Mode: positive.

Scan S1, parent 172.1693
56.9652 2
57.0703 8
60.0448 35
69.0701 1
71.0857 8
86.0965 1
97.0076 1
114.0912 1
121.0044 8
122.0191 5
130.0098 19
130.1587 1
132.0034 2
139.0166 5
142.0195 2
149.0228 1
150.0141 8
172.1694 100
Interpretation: C10H22NO+; most likely C10H21NO as [M+H]+. No structure assigned. Class: Carboxylic acids and derivatives. RT = 293 s.
Candidates for C10H21NO [M+H]+, with the chance of each: N-octylacetamide, CCCCCCCCNC(C)=O: 0.18; N-(6-methylheptyl)acetamide, CC(=O)NCCCCCC(C)C: 0.04; CCC(C)CCCCNC(C)=O (in silico): 0.03; something else: 0.75
Peak formulas, by exact mass: 57.0703 C4H9+; 60.0448 C2H6NO+; 69.0701 C5H9+; 71.0857 C5H11+; 86.0965 C5H12N+ (loss of C5H10O); 172.1694 C10H22NO+ precursor

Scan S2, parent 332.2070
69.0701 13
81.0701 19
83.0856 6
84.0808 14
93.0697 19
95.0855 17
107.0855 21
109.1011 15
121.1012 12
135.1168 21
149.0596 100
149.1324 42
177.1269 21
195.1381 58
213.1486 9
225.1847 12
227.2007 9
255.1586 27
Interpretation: C16H30NO6+; most likely C16H26O6 as [M+NH4]+. No structure assigned. RT = 293 s.
Peak formulas, by exact mass: 69.0701 C5H9+; 81.0701 C6H9+; 83.0856 C6H11+; 93.0697 C7H9+; 95.0855 C7H11+; 107.0855 C8H11+; 109.1011 C8H13+; 121.1012 C9H13+; 135.1168 C10H15+; 149.0596 C9H9O2+; 149.1324 C11H17+; 177.1269 C12H17O+; 195.1381 C12H19O2+; 213.1486 C12H21O3+; 225.1847 C14H25O2+; 227.2007 C14H27O2+; 255.1586 C14H23O4+ (loss of C2H7NO2)

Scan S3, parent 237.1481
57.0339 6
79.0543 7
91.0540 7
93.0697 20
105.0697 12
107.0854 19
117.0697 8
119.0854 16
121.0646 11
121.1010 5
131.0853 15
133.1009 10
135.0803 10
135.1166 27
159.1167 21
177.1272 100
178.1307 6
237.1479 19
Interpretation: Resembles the [M+H]+ spectrum of Jasmonic acid (CCC=CCC1C(=O)CCC1CC(=O)O, m/z 211.1329); the precursor differs by +C2H2. Formula C14H20O3, [M+H]+. The scaffold is a hypothesis. RT = 289 s.
Peak formulas, by exact mass: 57.0339 C3H5O+; 79.0543 C6H7+; 91.0540 C7H7+; 93.0697 C7H9+; 105.0697 C8H9+; 107.0854 C8H11+; 117.0697 C9H9+; 119.0854 C9H11+; 121.0646 C8H9O+; 121.1010 C9H13+; 131.0853 C10H11+; 135.0803 C9H11O+; 135.1166 C10H15+; 159.1167 C12H15+ (loss of C2H6O3); 177.1272 C12H17O+ (loss of C2H4O2); 237.1479 C14H21O3+ precursor

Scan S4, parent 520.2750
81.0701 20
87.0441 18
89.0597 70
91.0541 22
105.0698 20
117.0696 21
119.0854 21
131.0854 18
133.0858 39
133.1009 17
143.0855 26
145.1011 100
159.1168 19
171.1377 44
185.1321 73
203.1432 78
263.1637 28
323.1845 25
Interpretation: C24H42NO11+; most likely C24H38O11 as [M+NH4]+. No structure assigned. RT = 292 s.
Peak formulas, by exact mass: 81.0701 C6H9+; 87.0441 C4H7O2+; 89.0597 C4H9O2+; 91.0541 C7H7+; 105.0698 C8H9+; 117.0696 C9H9+; 119.0854 C9H11+; 131.0854 C10H11+; 143.0855 C11H11+; 145.1011 C11H13+; 159.1168 C12H15+; 171.1377 C10H19O2+; 185.1321 C14H17+; 203.1432 C14H19O+; 263.1637 C16H23O3+; 323.1845 C18H27O5+

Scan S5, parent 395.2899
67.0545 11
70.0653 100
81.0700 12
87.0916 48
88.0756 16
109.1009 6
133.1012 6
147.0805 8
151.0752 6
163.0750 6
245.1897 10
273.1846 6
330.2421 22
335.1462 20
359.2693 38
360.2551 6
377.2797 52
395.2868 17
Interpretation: C22H39N2O4+; most likely C22H38N2O4 as [M+H]+. No structure assigned. RT = 288 s.
Peak formulas, by exact mass: 67.0545 C5H7+; 70.0653 C4H8N+; 81.0700 C6H9+; 87.0916 C4H11N2+; 88.0756 C4H10NO+; 109.1009 C8H13+; 147.0805 C10H11O+; 151.0752 C9H11O2+; 163.0750 C10H11O2+; 245.1897 C17H25O+; 330.2421 C21H32NO2+ (loss of CH7NO2); 359.2693 C22H35N2O2+ (loss of 2 H2O); 377.2797 C22H37N2O3+ (loss of H2O); 395.2868 C22H39N2O4+ precursor

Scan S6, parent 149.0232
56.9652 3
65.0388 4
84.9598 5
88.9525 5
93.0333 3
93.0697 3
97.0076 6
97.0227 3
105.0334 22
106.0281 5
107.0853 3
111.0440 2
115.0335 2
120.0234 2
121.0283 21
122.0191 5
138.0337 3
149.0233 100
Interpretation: The ion is C8H5O3+. RT = 293 s.
Peak formulas, by exact mass: 65.0388 C5H5+ (loss of C3O3); 93.0333 C6H5O+ (loss of C2O2); 105.0334 C7H5O+ (loss of CO2); 121.0283 C7H5O2+ (loss of CO); 149.0233 C8H5O3+ precursor

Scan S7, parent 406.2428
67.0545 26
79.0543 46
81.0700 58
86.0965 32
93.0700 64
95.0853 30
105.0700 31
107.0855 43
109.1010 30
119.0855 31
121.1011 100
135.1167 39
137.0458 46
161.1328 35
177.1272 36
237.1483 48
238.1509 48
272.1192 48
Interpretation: The ion is C19H36NO8+. RT = 290 s.
Peak formulas, by exact mass: 67.0545 C5H7+; 79.0543 C6H7+; 81.0700 C6H9+; 93.0700 C7H9+; 95.0853 C7H11+; 105.0700 C8H9+; 107.0855 C8H11+; 109.1010 C8H13+; 119.0855 C9H11+; 121.1011 C9H13+; 135.1167 C10H15+; 161.1328 C12H17+; 177.1272 C12H17O+

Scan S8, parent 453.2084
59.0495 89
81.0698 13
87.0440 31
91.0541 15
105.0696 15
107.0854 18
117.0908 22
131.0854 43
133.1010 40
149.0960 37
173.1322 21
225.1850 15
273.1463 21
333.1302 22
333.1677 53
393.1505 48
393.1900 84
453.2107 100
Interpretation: C21H34NaO9+; most likely C21H34O9 as [M+Na]+. No structure assigned. RT = 291 s.
Peak formulas, by exact mass: 59.0495 C3H7O+; 81.0698 C6H9+; 87.0440 C4H7O2+; 91.0541 C7H7+; 105.0696 C8H9+; 107.0854 C8H11+; 117.0908 C6H13O2+; 131.0854 C10H11+; 149.0960 C10H13O+; 173.1322 C13H17+; 225.1850 C14H25O2+; 273.1463 C15H22NaO3+; 333.1302 C16H22NaO6+; 333.1677 C17H26NaO5+; 393.1505 C18H26NaO8+ (loss of C3H8O); 393.1900 C21H29O7+ (loss of H5NaO2); 453.2107 C21H34NaO9+ precursor

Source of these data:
Source: Homo sapiens
Instrument: Q Exactive
Study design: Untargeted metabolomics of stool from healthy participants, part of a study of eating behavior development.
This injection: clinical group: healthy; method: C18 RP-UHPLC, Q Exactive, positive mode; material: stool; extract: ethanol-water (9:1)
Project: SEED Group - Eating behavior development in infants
Tags: Metabolomics
